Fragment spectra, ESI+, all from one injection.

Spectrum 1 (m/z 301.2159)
81.0705:6%(C6H9+) 93.0703:6%(C7H9+) 95.0498:6%(C6H7O+) 95.0858:7%(C7H11+) 105.0703:4%(C8H9+ (loss of C12H20O2)) 107.0859:7%(C8H11+ (loss of C12H18O2)) 109.1014:5%(C8H13+ (loss of C12H16O2)) 119.0855:6%(C9H11+ (loss of C11H18O2))
121.1013:11%(C9H13+ (loss of C11H16O2)) 133.1015:5%(C10H13+ (loss of C10H16O2)) 147.0802:4%(C10H11O+ (loss of C10H18O)) 157.1010:6%(C12H13+ (loss of C8H16O2)) 171.1165:5%(C13H15+ (loss of C7H14O2)) 213.1637:4%(C16H21+ (loss of C4H8O2)) 231.1739:16%(C16H23O+ (loss of C4H6O)) 257.1896:5%(C18H25O+ (loss of C2H4O))
283.2045:15% 301.2159:100%(precursor)
Best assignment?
Composition C20H29O2+; not identified further. Energy setting: 27.5.

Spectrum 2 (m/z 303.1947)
93.0701:5%(C7H9+) 107.0857:6%(C8H11+ (loss of C11H16O3)) 109.0647:4%(C7H9O+ (loss of C12H18O2)) 119.0855:12%(C9H11+ (loss of C10H16O3)) 121.1011:10%(C9H13+ (loss of C10H14O3)) 131.0856:5%(C10H11+ (loss of C9H16O3)) 133.1008:5%(C10H13+ (loss of C9H14O3)) 147.0800:9%(C10H11O+ (loss of C9H16O2))
149.1320:4%(C11H17+ (loss of C8H10O3)) 159.1165:14%(C12H15+ (loss of C7H12O3)) 173.0956:6%(C12H13O+ (loss of C7H14O2)) 177.1265:6%(C12H17O+ (loss of C7H10O2)) 187.1110:8%(C13H15O+ (loss of C6H12O2)) 229.1582:21%(C16H21O+ (loss of C3H6O2)) 239.1791:5%(C18H23+ (loss of CH2O2 + H2O)) 267.1734:5%(C19H23O+ (loss of 2 H2O))
285.1842:13%(C19H25O2+ (loss of H2O)) 303.1946:100%(precursor)
What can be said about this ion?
Composition C19H27O3+; not identified further. Energy setting: 27.5.

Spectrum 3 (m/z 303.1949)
81.0705:9%(C6H9+) 93.0702:7%(C7H9+) 95.0860:25%(C7H11+) 105.0700:4%(C8H9+ (loss of C11H18O3)) 107.0859:6%(C8H11+ (loss of C11H16O3)) 119.0853:5%(C9H11+ (loss of C10H16O3)) 121.1016:7%(C9H13+ (loss of C10H14O3)) 123.0805:100%(C8H11O+ (loss of C11H16O2))
135.1166:5%(C10H15+ (loss of C9H12O3)) 145.1012:5%(C11H13+ (loss of C8H14O3)) 149.0596:8%(C9H9O2+ (loss of C10H18O)) 163.1115:8%(C11H15O+ (loss of C8H12O2)) 183.1165:4% 187.1109:5%(C13H15O+ (loss of C6H12O2)) 243.1737:16%(C17H23O+ (loss of C2H4O2)) 257.1896:21%(C18H25O+ (loss of CH2O2))
285.1844:39%(C19H25O2+ (loss of H2O)) 303.1949:86%(precursor)
Which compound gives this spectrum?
Composition C19H27O3+; not identified further. Energy setting: 27.5.
Ranked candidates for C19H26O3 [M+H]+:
  CC(C)=CCCC(C)=CC1OC(=O)CC12CC(C)C=CC2=O (6%)
  9alpha-hydroxy-androst-4-ene-3,17-dione, CC12CCC3(O)C(CCC4=CC(=O)CCC43C)C1CCC2=O (4%)
  other (90%)

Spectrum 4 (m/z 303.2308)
81.0704:15%(C6H9+) 93.0701:16%(C7H9+) 95.0859:29%(C7H11+) 105.0704:6%(C8H9+ (loss of C12H22O2)) 109.1012:28%(C8H13+ (loss of C12H18O2)) 119.0855:5%(C9H11+ (loss of C11H20O2)) 121.1010:7%(C9H13+ (loss of C11H18O2)) 123.1168:5%(C9H15+ (loss of C11H16O2))
133.1012:6%(C10H13+ (loss of C10H18O2)) 145.1010:7%(C11H13+ (loss of C9H18O2)) 149.1322:15%(C11H17+ (loss of C9H14O2)) 159.1166:6%(C12H15+ (loss of C8H16O2)) 161.1328:5%(C12H17+ (loss of C8H14O2)) 173.1319:13%(C13H17+ (loss of C7H14O2)) 243.2112:6%(C18H27+ (loss of C2H4O2)) 267.2095:7%
285.2206:100%(C20H29O+ (loss of H2O)) 303.2307:62%(precursor)
Identity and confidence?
Composition C20H31O2+; not identified further. Energy setting: 27.5.

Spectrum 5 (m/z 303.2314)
69.0706:9%(C5H9+) 81.0705:11%(C6H9+) 83.0861:7%(C6H11+) 95.0859:12%(C7H11+) 105.0701:5%(C8H9+ (loss of C12H22O2)) 107.0855:8%(C8H11+ (loss of C12H20O2)) 109.1014:7%(C8H13+ (loss of C12H18O2)) 119.0856:9%(C9H11+ (loss of C11H20O2))
121.1012:6%(C9H13+ (loss of C11H18O2)) 135.0803:14%(C9H11O+ (loss of C11H20O)) 147.0803:93%(C10H11O+ (loss of C10H20O)) 161.0957:6%(C11H13O+ (loss of C9H18O)) 171.1168:8%(C13H15+ (loss of C7H16O2)) 177.1638:7%(C13H21+ (loss of C7H10O2)) 197.1322:5% 267.2099:10%(C20H27+ (loss of 2 H2O))
285.2209:100%(C20H29O+ (loss of H2O)) 303.2314:22%(precursor)
What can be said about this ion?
Composition C20H31O2+; not identified further. Energy setting: 27.5.

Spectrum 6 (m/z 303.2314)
57.0706:7%(C4H9+) 69.0707:9%(C5H9+) 81.0704:11%(C6H9+) 88.0762:6% 95.0859:18%(C7H11+) 109.1012:9%(C8H13+ (loss of C12H18O2)) 119.0857:11%(C9H11+ (loss of C11H20O2)) 121.1013:8%(C9H13+ (loss of C11H18O2))
133.1010:8%(C10H13+ (loss of C10H18O2)) 135.0804:13%(C9H11O+ (loss of C11H20O)) 147.0802:75%(C10H11O+ (loss of C10H20O)) 161.0959:7%(C11H13O+ (loss of C9H18O)) 175.1478:8%(C13H19+ (loss of C7H12O2)) 177.1271:8%(C12H17O+ (loss of C8H14O)) 228.9782:11% 262.1193:6%
285.1848:9% 303.2314:100%(precursor)
Annotation?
Composition C20H31O2+; not identified further. Energy setting: 27.5.

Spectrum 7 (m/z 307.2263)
69.0704:8%(C5H9+) 81.0705:9%(C6H9+) 93.0703:8%(C7H9+) 95.0860:15%(C7H11+) 107.0857:9%(C8H11+) 109.1014:8%(C8H13+ (loss of C11H18O3)) 119.0855:12%(C9H11+ (loss of C10H20O3)) 121.0646:15%(C8H9O+ (loss of C11H22O2))
121.1013:11%(C9H13+ (loss of C10H18O3)) 131.0492:11%(C9H7O+ (loss of C10H24O2)) 133.1009:10%(C10H13+ (loss of C9H18O3)) 135.0805:12%(C9H11O+ (loss of C10H20O2)) 144.0807:11% 147.0439:100%(C9H7O2+ (loss of C10H24O)) 165.0907:14%(C10H13O2+ (loss of C9H18O)) 261.1845:8%(C17H25O2+ (loss of C2H6O))
289.1793:20% 307.2264:59%(precursor)
Annotation?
Composition C19H31O3+; not identified further. Energy setting: 27.5.

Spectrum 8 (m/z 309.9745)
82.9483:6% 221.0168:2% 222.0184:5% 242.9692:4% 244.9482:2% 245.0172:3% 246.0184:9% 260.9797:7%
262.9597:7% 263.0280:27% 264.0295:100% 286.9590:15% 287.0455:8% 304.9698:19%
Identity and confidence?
Not annotated. Energy setting: 27.5.

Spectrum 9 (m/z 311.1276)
109.0652:6%(C7H9O+) 133.0646:8%(C9H9O+ (loss of C10H10O3)) 137.0597:100%(C8H9O2+ (loss of C11H10O2)) 155.0488:7%(C11H7O+ (loss of C8H12O3)) 159.0804:8%(C11H11O+ (loss of C8H8O3)) 161.0599:12%(C10H9O2+ (loss of C9H10O2)) 175.0754:7%(C11H11O2+ (loss of C8H8O2)) 187.0752:27%(C12H11O2+ (loss of C7H8O2))
191.0854:32%(C15H11+ (loss of C4H8O4)) 219.0803:66%(C16H11O+ (loss of C3H8O3)) 236.0826:13%(C16H12O2+•) 247.0751:28%(C17H11O2+ (loss of C2H8O2)) 251.1063:97%(C17H15O2+ (loss of C2H4O2)) 264.0780:11%(C17H12O3+•) 279.1013:67%(C18H15O3+ (loss of CH4O)) 281.0808:10%(C17H13O4+ (loss of C2H6))
296.1042:13%(C18H16O4+•) 311.1273:90%(precursor)
What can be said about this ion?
Composition C19H19O4+; not identified further. Energy setting: 27.5.

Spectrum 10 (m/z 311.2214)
55.0552:5%(C4H7+) 57.0706:2% 67.0550:5%(C5H7+) 69.0707:4%(C5H9+) 71.0864:12%(C5H11+) 79.0549:3% 81.0706:5%(C6H9+) 83.0863:5%(C6H11+)
91.0546:2% 93.0705:3% 95.0861:4% 97.1017:10%(C7H13+) 99.0808:5%(C6H11O+) 107.0857:3% 125.0963:6%(C8H13O+ (loss of C10H18O3)) 244.9507:3%
275.2002:5%(C18H27O2+ (loss of 2 H2O)) 293.2108:100%(C18H29O3+ (loss of H2O))
Annotation?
Composition C18H31O4+; not identified further. Energy setting: 27.5.

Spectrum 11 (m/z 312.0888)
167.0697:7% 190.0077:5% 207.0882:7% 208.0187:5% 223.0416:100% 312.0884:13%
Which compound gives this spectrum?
Unassigned. Energy setting: 27.5.

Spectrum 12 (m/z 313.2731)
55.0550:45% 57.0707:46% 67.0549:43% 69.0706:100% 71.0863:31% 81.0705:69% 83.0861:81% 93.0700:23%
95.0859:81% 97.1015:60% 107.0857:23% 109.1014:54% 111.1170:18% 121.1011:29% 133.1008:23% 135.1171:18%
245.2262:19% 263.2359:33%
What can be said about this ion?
Not annotated. Energy setting: 27.5.

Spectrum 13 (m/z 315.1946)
131.0856:2%(C10H11+ (loss of C10H16O3)) 135.0801:2%(C9H11O+ (loss of C11H16O2)) 145.1008:7%(C11H13+ (loss of C9H14O3)) 147.0802:38%(C10H11O+ (loss of C10H16O2)) 147.1165:5%(C11H15+ (loss of C9H12O3)) 149.0959:2%(C10H13O+ (loss of C10H14O2)) 155.0850:11%(C12H11+ (loss of C8H16O3)) 159.0805:2%(C11H11O+ (loss of C9H16O2))
161.0959:5%(C11H13O+ (loss of C9H14O2)) 173.0957:8%(C12H13O+ (loss of C8H14O2)) 187.1109:2%(C13H15O+ (loss of C7H12O2)) 197.1321:7%(C15H17+ (loss of C5H10O3)) 209.1315:2% 215.1420:3% 273.1479:29%(C17H21O3+ (loss of C3H6)) 283.0962:5%
297.1840:9%(C20H25O2+ (loss of H2O)) 315.1947:100%(precursor)
What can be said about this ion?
Composition C20H27O3+; not identified further. Energy setting: 27.5.

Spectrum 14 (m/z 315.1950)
59.0499:25%(C3H7O+) 127.0753:18%(C7H11O2+ (loss of C13H16O)) 167.0852:32%(C13H11+ (loss of C7H16O3)) 179.0849:31% 183.1165:60%(C14H15+ (loss of C6H12O3)) 193.1008:34% 195.1169:26%(C15H15+ (loss of C5H12O3)) 199.1120:22%(C14H15O+ (loss of C6H12O2))
209.1321:100%(C16H17+ (loss of C4H10O3)) 223.1119:26% 237.1271:27%(C17H17O+ (loss of C3H10O2)) 251.1426:59%(C18H19O+ (loss of C2H8O2)) 251.1790:98%(C19H23+ (loss of CH2O2 + H2O)) 267.1733:20% 269.1896:18%(C19H25O+ (loss of CH2O2)) 279.1734:50%(C20H23O+ (loss of 2 H2O))
297.1839:45%(C20H25O2+ (loss of H2O)) 315.1947:75%(precursor)
Annotation?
Composition C20H27O3+; not identified further. Energy setting: 27.5.

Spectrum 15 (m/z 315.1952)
95.0860:4%(C7H11+) 109.1015:2% 111.0804:2% 119.0857:2% 123.0808:4%(C8H11O+ (loss of C12H16O2)) 131.0855:5%(C10H11+ (loss of C10H16O3)) 133.1011:2% 137.0957:4%(C9H13O+ (loss of C11H14O2))
145.0648:18%(C10H9O+ (loss of C10H18O2)) 149.0965:2% 159.0803:79%(C11H11O+ (loss of C9H16O2)) 169.1004:4%(C13H13+ (loss of C7H14O3)) 185.0962:2% 195.1167:7%(C15H15+ (loss of C5H12O3)) 197.1322:4%(C15H17+ (loss of C5H10O3)) 207.1168:7%
297.1832:2% 315.1951:100%(precursor)
Best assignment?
Composition C20H27O3+; not identified further. Energy setting: 27.5.

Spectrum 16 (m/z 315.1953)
59.0499:9%(C3H7O+) 95.0858:8%(C7H11+) 119.0857:11%(C9H11+ (loss of C11H16O3)) 131.0855:9%(C10H11+ (loss of C10H16O3)) 133.0647:37%(C9H9O+ (loss of C11H18O2)) 143.0852:11%(C11H11+ (loss of C9H16O3)) 145.0648:16%(C10H9O+ (loss of C10H18O2)) 145.1011:8%(C11H13+ (loss of C9H14O3))
159.0803:31%(C11H11O+ (loss of C9H16O2)) 163.0753:13%(C10H11O2+ (loss of C10H16O)) 171.1164:12%(C13H15+ (loss of C7H12O3)) 269.1548:10%(C18H21O2+ (loss of C2H6O)) 269.1884:13% 279.1735:8%(C20H23O+ (loss of 2 H2O)) 283.0958:12% 287.1995:12%
297.1843:56%(C20H25O2+ (loss of H2O)) 315.1951:100%(precursor)
Annotation?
Composition C20H27O3+; not identified further. Energy setting: 27.5.

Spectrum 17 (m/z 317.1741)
93.0702:25%(C7H9+) 121.1012:19%(C9H13+ (loss of C10H12O4)) 133.1012:18%(C10H13+ (loss of C9H12O4)) 135.1167:30%(C10H15+ (loss of C9H10O4)) 145.1009:20%(C11H13+ (loss of C8H12O4)) 173.0958:20%(C12H13O+ (loss of C7H12O3)) 187.1114:18%(C13H15O+ (loss of C6H10O3)) 202.1347:19%(C14H18O+•)
215.1789:19%(C16H23+ (loss of C3H2O4)) 225.1633:24%(C17H21+ (loss of C2H4O4)) 229.1581:44%(C16H21O+ (loss of C3H4O3)) 243.1738:56%(C17H23O+ (loss of C2H2O3)) 253.1947:20% 271.1689:31%(C18H23O2+ (loss of CH2O2)) 271.2050:23% 289.1787:26%
299.1998:26% 317.1741:100%(precursor)
What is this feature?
Composition C19H25O4+; not identified further. Energy setting: 27.5.
Ranked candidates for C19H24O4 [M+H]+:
  C=C1CC2(C=O)CC1CCC2C1CCCC2(C)C(=O)OC(=O)C12 (7%)
  gibberellin A9, C=C1CC23CC1CCC2C12CCCC(C)(C(=O)O1)C2C3C(=O)O (4%)
  other (89%)

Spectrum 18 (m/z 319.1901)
93.0703:31%(C7H9+) 95.0858:31%(C7H11+) 107.0857:26%(C8H11+) 119.0854:22%(C9H11+) 121.1013:36%(C9H13+ (loss of C10H14O4)) 123.1168:36%(C9H15+ (loss of C10H12O4)) 133.1012:67%(C10H13+ (loss of C9H14O4)) 135.1167:24%(C10H15+ (loss of C9H12O4))
145.1012:26%(C11H13+ (loss of C8H14O4)) 147.0803:41%(C10H11O+ (loss of C9H16O3)) 147.1166:20%(C11H15+ (loss of C8H12O4)) 165.0545:33%(C9H9O3+ (loss of C10H18O)) 211.1475:30%(C16H19+ (loss of C3H8O4)) 255.1737:20%(C18H23O+ (loss of CH2O2 + H2O)) 283.1691:24%(C19H23O2+ (loss of 2 H2O)) 301.1794:100%(C19H25O3+ (loss of H2O))
301.2157:28% 319.1898:63%(precursor)
What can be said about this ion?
Composition C19H27O4+; not identified further. Energy setting: 27.5.

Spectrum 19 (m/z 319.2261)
81.0705:12%(C6H9+) 93.0702:9%(C7H9+) 95.0860:13%(C7H11+) 107.0857:16%(C8H11+) 109.1014:10%(C8H13+) 119.0855:27%(C9H11+) 121.1009:11%(C9H13+ (loss of C11H18O3)) 123.1168:21%(C9H15+ (loss of C11H16O3))
131.0854:8%(C10H11+ (loss of C10H20O3)) 133.1011:27%(C10H13+ (loss of C10H18O3)) 135.0800:16%(C9H11O+ (loss of C11H20O2)) 147.0802:99%(C10H11O+ (loss of C10H20O2)) 173.0952:17% 175.1482:21%(C13H19+ (loss of C7H12O3)) 187.1118:11%(C13H15O+ (loss of C7H16O2)) 283.2043:26%
301.2158:40%(C20H29O2+ (loss of H2O)) 319.2259:100%(precursor)
Which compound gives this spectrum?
Composition C20H31O3+; not identified further. Energy setting: 27.5.

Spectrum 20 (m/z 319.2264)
81.0704:18%(C6H9+) 86.0970:17% 95.0860:18%(C7H11+) 105.0702:26%(C8H9+) 107.0858:20%(C8H11+) 119.0854:43%(C9H11+) 121.1010:26%(C9H13+ (loss of C11H18O3)) 123.1171:26%(C9H15+ (loss of C11H16O3))
133.1011:38%(C10H13+ (loss of C10H18O3)) 135.0802:32%(C9H11O+ (loss of C11H20O2)) 135.1169:21%(C10H15+ (loss of C10H16O3)) 147.0802:59%(C10H11O+ (loss of C10H20O2)) 147.1168:18%(C11H15+ (loss of C9H16O3)) 175.1476:33%(C13H19+ (loss of C7H12O3)) 265.1960:17%(C20H25+ (loss of 3 H2O)) 283.2053:90%(C20H27O+ (loss of 2 H2O))
301.2152:100%(C20H29O2+ (loss of H2O)) 319.2267:63%(precursor)
Best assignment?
The ion is best explained as C20H31O3+. Energy setting: 27.5.

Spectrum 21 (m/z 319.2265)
83.0498:8%(C5H7O+) 95.0859:6%(C7H11+) 121.1013:13%(C9H13+ (loss of C11H18O3)) 133.1014:13%(C10H13+ (loss of C10H18O3)) 137.0960:14%(C9H13O+ (loss of C11H18O2)) 147.1168:12%(C11H15+ (loss of C9H16O3)) 149.0959:22%(C10H13O+ (loss of C10H18O2)) 159.1166:9%(C12H15+ (loss of C8H16O3))
163.1116:7%(C11H15O+ (loss of C9H16O2)) 173.1323:32%(C13H17+ (loss of C7H14O3)) 175.1117:8%(C12H15O+ (loss of C8H16O2)) 241.1945:7%(C18H25+ (loss of C2H6O3)) 255.2097:8% 257.2664:11% 265.1950:9%(C20H25+ (loss of 3 H2O)) 283.2053:33%(C20H27O+ (loss of 2 H2O))
301.2159:100%(C20H29O2+ (loss of H2O)) 319.2257:17%(precursor)
What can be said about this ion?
Composition C20H31O3+; not identified further. Energy setting: 27.5.

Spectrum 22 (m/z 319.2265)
81.0705:5%(C6H9+) 93.0703:5%(C7H9+) 95.0496:5%(C6H7O+) 95.0861:5%(C7H11+) 105.0702:3% 107.0861:5%(C8H11+) 109.1014:4%(C8H13+) 119.0856:3%
121.1012:9%(C9H13+ (loss of C11H18O3)) 133.1011:3% 147.0799:4% 231.1744:5%(C16H23O+ (loss of C4H8O2)) 257.1901:6%(C18H25O+ (loss of C2H6O2)) 271.2048:5%(C19H27O+ (loss of CH4O2)) 283.2053:18%(C20H27O+ (loss of 2 H2O)) 301.1816:6%
301.2157:100%(C20H29O2+ (loss of H2O)) 319.2256:15%(precursor)
Annotation?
Composition C20H31O3+; not identified further. Energy setting: 27.5.

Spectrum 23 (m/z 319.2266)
81.0704:15%(C6H9+) 95.0860:18%(C7H11+) 105.0703:22%(C8H9+) 107.0859:13%(C8H11+) 119.0859:27%(C9H11+) 121.1015:25%(C9H13+ (loss of C11H18O3)) 123.1169:31%(C9H15+ (loss of C11H16O3)) 133.1012:37%(C10H13+ (loss of C10H18O3))
135.0805:34%(C9H11O+ (loss of C11H20O2)) 135.1169:19%(C10H15+ (loss of C10H16O3)) 147.0804:60%(C10H11O+ (loss of C10H20O2)) 147.1167:13%(C11H15+ (loss of C9H16O3)) 149.1322:13%(C11H17+ (loss of C9H14O3)) 175.1479:45%(C13H19+ (loss of C7H12O3)) 265.1950:17%(C20H25+ (loss of 3 H2O)) 283.2052:96%(C20H27O+ (loss of 2 H2O))
301.2159:100%(C20H29O2+ (loss of H2O)) 319.2268:54%(precursor)
What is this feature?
Composition C20H31O3+; not identified further. Energy setting: 27.5.

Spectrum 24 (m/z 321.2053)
81.0705:36%(C6H9+) 95.0857:40%(C7H11+) 105.0702:28%(C8H9+) 107.0854:39%(C8H11+) 109.1013:30%(C8H13+) 121.1013:42%(C9H13+) 131.0852:27%(C10H11+ (loss of C9H18O4)) 135.1167:26%(C10H15+ (loss of C9H14O4))
143.0856:29%(C11H11+ (loss of C8H18O4)) 145.1007:45%(C11H13+ (loss of C8H16O4)) 147.1165:32%(C11H15+ (loss of C8H14O4)) 157.1004:36%(C12H13+ (loss of C7H16O4)) 159.1161:36%(C12H15+ (loss of C7H14O4)) 173.1316:42% 257.1890:33% 275.2000:59%(C18H27O2+ (loss of CH2O2))
303.1946:100%(C19H27O3+ (loss of H2O)) 321.2050:46%(precursor)
Which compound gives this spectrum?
Level 4: C19H28O4 | [M+H]+. Energy setting: 27.5.

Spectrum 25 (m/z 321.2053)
81.0705:22%(C6H9+) 93.0700:17%(C7H9+) 95.0859:25%(C7H11+) 105.0702:14%(C8H9+) 107.0859:22%(C8H11+) 119.0855:17%(C9H11+) 121.1011:23%(C9H13+) 123.0803:18%(C8H11O+ (loss of C11H18O3))
133.1012:18%(C10H13+ (loss of C9H16O4)) 145.1010:18%(C11H13+ (loss of C8H16O4)) 147.1165:21%(C11H15+ (loss of C8H14O4)) 159.1168:19%(C12H15+ (loss of C7H14O4)) 175.1477:14%(C13H19+ (loss of C6H10O4)) 187.1476:31%(C14H19+ (loss of C5H10O4)) 247.1685:15%(C16H23O2+ (loss of C3H6O2)) 285.1841:36%(C19H25O2+ (loss of 2 H2O))
303.1947:50%(C19H27O3+ (loss of H2O)) 321.2051:100%(precursor)
Identity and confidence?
Composition C19H29O4+; not identified further. Energy setting: 27.5.

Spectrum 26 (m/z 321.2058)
95.0860:13%(C7H11+) 107.0856:16%(C8H11+) 119.0855:13%(C9H11+) 121.0651:14%(C8H9O+) 121.1014:14%(C9H13+) 133.1013:19%(C10H13+ (loss of C9H16O4)) 135.0803:18%(C9H11O+ (loss of C10H18O3)) 147.0805:14%(C10H11O+ (loss of C9H18O3))
149.0962:16%(C10H13O+ (loss of C9H16O3)) 159.1170:19%(C12H15+ (loss of C7H14O4)) 171.1166:13%(C13H15+ (loss of C6H14O4)) 173.1322:31%(C13H17+ (loss of C6H12O4)) 199.1478:15%(C15H19+ (loss of C4H10O4)) 239.1788:14%(C18H23+ (loss of CH6O4)) 267.1747:14%(C19H23O+ (loss of 3 H2O)) 285.1844:40%(C19H25O2+ (loss of 2 H2O))
303.1948:100%(C19H27O3+ (loss of H2O)) 321.2050:81%(precursor)
Which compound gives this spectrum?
Ion C19H29O4+, likely [M+H]+ of C19H28O4; structure open. Energy setting: 27.5.

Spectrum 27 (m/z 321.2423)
51.0325:2% 57.0707:2% 69.0705:2% 71.0865:4% 80.9369:2% 81.0705:11%(C6H9+) 95.0862:9%(C7H11+) 107.0859:5%(C8H11+)
108.0861:2% 109.0653:5%(C7H9O+) 109.1009:4% 121.1013:5%(C9H13+) 123.0806:24%(C8H11O+ (loss of C12H22O2)) 167.1428:3% 179.1430:100%(C12H19O+ (loss of C8H14O2)) 265.1797:12%(C16H25O3+ (loss of C4H8))
303.2326:4% 321.2420:80%(precursor)
What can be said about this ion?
Composition C20H33O3+; not identified further. Energy setting: 27.5.

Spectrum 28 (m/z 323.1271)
81.0704:9%(C6H9+) 95.0857:10%(C7H11+) 105.0701:9%(C8H9+) 133.0643:10%(C9H9O+ (loss of C11H10O3)) 137.0596:15%(C8H9O2+ (loss of C12H10O2)) 161.0592:61%(C10H9O2+ (loss of C10H10O2)) 199.0756:12%(C13H11O2+ (loss of C7H8O2)) 203.0857:18%(C16H11+ (loss of C4H8O4))
231.0798:49%(C17H11O+ (loss of C3H8O3)) 247.0742:9% 248.0821:15% 259.0750:37%(C18H11O2+ (loss of C2H8O2)) 260.0828:29%(C18H12O2+•) 263.1056:29% 276.0777:23%(C18H12O3+•) 277.0851:12%(C18H13O3+ (loss of C2H6O))
291.1007:100%(C19H15O3+ (loss of CH4O)) 323.1272:67%(precursor)
What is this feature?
Composition C20H19O4+; not identified further. Energy setting: 27.5.

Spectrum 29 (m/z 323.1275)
105.0702:6%(C8H9+) 133.0650:11%(C9H9O+ (loss of C11H10O3)) 137.0596:25%(C8H9O2+ (loss of C12H10O2)) 161.0595:62%(C10H9O2+ (loss of C10H10O2)) 199.0748:14%(C13H11O2+ (loss of C7H8O2)) 203.0866:11%(C16H11+ (loss of C4H8O4)) 220.0884:6% 231.0802:45%(C17H11O+ (loss of C3H8O3))
232.0884:6% 247.0751:9%(C17H11O2+ (loss of C3H8O2)) 248.0835:17%(C17H12O2+•) 259.0751:33%(C18H11O2+ (loss of C2H8O2)) 260.0832:30%(C18H12O2+•) 263.1060:27%(C18H15O2+ (loss of C2H4O2)) 276.0777:20%(C18H12O3+•) 277.0862:11%(C18H13O3+ (loss of C2H6O))
291.1012:100%(C19H15O3+ (loss of CH4O)) 323.1276:73%(precursor)
Best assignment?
Composition C20H19O4+; not identified further. Energy setting: 27.5.

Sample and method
Species named by the depositors: Oryza sativa
Acquired on: Q Exactive
Project: Reference metabolome of Oryza sativa, several tissues, redundant spectra removed
